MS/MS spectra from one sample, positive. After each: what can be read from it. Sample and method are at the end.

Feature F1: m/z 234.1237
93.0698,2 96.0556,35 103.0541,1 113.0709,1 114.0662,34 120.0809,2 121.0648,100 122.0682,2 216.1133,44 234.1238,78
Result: C12H16N3O2+; most likely C12H15N3O2 as [M+H]+. No structure assigned. It comes off at 0.6 min.
Peaks: 234.1238: C12H16N3O2+ precursor; 216.1133: C12H14N3O+ (loss of H2O); 121.0648: C8H9O+; 114.0662: C4H8N3O+; 96.0556: C4H6N3+

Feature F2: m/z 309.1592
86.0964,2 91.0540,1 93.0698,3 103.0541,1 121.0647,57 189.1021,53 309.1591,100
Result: C19H21N2O2+; most likely C19H20N2O2 as [M+H]+. No structure assigned. It comes off at 2.0 min.
Peaks: 309.1591: C19H21N2O2+ precursor; 189.1021: C11H13N2O+; 121.0647: C8H9O+; 93.0698: C7H9+

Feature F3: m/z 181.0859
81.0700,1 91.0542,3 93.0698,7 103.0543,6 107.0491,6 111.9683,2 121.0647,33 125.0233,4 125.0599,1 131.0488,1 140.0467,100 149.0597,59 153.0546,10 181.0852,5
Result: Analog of 4-Allyl-2,6-dimethoxyphenol (C=CCc1cc(OC)c(O)c(OC)c1); mass difference -14.0157, -CH2. Ion C10H13O3+, neutral C10H12O3. Probably one CH2 fewer (demethylated form or lower homolog); the site is not known. It comes off at 2.0 min.
Peaks: 181.0852: C10H13O3+ precursor; 153.0546: C8H9O3+ (loss of C2H4); 149.0597: C9H9O2+ (loss of CH4O); 140.0467: C7H8O3+•; 131.0488: C9H7O+ (loss of CH6O2); 125.0599: C7H9O2+ (loss of C3H4O); 125.0233: C6H5O3+ (loss of C4H8); 121.0647: C8H9O+ (loss of C2H4O2); 107.0491: C7H7O+ (loss of C3H6O2); 103.0543: C8H7+ (loss of C2H6O3); 91.0542: C7H7+ (loss of C3H6O3)

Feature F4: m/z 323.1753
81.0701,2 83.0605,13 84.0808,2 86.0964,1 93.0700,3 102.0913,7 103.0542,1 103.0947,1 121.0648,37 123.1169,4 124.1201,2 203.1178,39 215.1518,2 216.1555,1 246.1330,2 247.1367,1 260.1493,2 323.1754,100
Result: The ion is C20H23N2O2+. It comes off at 2.2 min.
Candidates for C20H23N2O2 [M]+, with the chance of each: Cc1n(CCc2ccc(O)cc2)cc[n+]1CCc1ccc(O)cc1 (in silico) 0.13; not listed 0.87
Peaks: 323.1754: C20H23N2O2+ precursor; 203.1178: C12H15N2O+; 123.1169: C9H15+; 121.0648: C8H9O+; 102.0913: C5H12NO+; 93.0700: C7H9+; 84.0808: C5H10N+; 83.0605: C4H7N2+; 81.0701: C6H9+

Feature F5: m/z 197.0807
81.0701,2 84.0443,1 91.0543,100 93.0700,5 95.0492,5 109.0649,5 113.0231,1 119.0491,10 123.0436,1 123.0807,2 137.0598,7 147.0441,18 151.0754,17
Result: C10H13O4+; most likely C10H12O4 as [M+H]+. No structure assigned. It comes off at 2.6 min.
Peaks: 151.0754: C9H11O2+ (loss of CH2O2); 147.0441: C9H7O2+ (loss of CH6O2); 137.0598: C8H9O2+ (loss of C2H4O2); 119.0491: C8H7O+ (loss of C2H6O3); 109.0649: C7H9O+ (loss of C3H4O3); 95.0492: C6H7O+; 93.0700: C7H9+; 91.0543: C7H7+

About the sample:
Organism or sample type: Homo sapiens
Mass spectrometer: Q Exactive
Extract: methanol-water (1:1)
Method: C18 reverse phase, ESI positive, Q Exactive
Material: tooth powder
Clinical group: no disease reported
Title: phase2 1000 teeth
Tags: Teeth, Stains
